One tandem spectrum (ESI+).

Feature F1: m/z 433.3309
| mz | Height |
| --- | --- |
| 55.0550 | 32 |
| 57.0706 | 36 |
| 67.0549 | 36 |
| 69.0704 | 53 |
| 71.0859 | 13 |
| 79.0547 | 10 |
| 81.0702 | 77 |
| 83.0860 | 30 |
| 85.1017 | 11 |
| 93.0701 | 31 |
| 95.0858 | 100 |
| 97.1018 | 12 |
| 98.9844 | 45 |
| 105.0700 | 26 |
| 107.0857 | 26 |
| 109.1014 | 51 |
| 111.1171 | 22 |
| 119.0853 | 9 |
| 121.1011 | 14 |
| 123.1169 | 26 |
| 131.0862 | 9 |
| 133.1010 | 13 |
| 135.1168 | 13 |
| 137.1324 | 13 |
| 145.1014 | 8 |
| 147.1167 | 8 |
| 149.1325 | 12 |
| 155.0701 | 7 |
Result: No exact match. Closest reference: 2-[(E)-11-hydroxy-6-(hydroxymethyl)-2,4,8,10-tetramethyldodec-2-enylidene]-4-methylpentanedioic acid, CC(=CC(C)CC(CO)CC(C)CC(C)C(C)O)C=C(CC(C)C(=O)O)C(=O)O ([M+H-2H2O]+ 377.2686), shifted by +56.0626 (+C4H8). 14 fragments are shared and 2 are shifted. Ion formula C27H45O4+. Treat the relationship as a lead only. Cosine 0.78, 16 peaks. tR 9 s.
Peaks:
m/z 55.0550 C4H7+
m/z 57.0706 C4H9+
m/z 67.0549 C5H7+
m/z 69.0704 C5H9+
m/z 79.0547 C6H7+
m/z 81.0702 C6H9+
m/z 83.0860 C6H11+
m/z 93.0701 C7H9+
m/z 95.0858 C7H11+
m/z 105.0700 C8H9+
m/z 107.0857 C8H11+
m/z 109.1014 C8H13+
m/z 111.1171 C8H15+
m/z 119.0853 C9H11+
m/z 123.1169 C9H15+
m/z 133.1010 C10H13+
m/z 135.1168 C10H15+
m/z 137.1324 C10H17+
m/z 147.1167 C11H15+
m/z 149.1325 C11H17+

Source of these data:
Organism: Mus musculus
MS platform: Q Exactive Plus
Preparation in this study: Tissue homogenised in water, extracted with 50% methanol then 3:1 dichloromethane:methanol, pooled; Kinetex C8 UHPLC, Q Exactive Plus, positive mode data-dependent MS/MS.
Run details: treatment: uninfected, no treatment; strain: C3H/HeJ; health: healthy; material: oesophagus; time: 17 days after infection; method: C8 column, positive mode, Q Exactive Plus
Data set: carnitine treatment, acute stage Chagas disease, liver and oesophagus, positive mode
MassIVE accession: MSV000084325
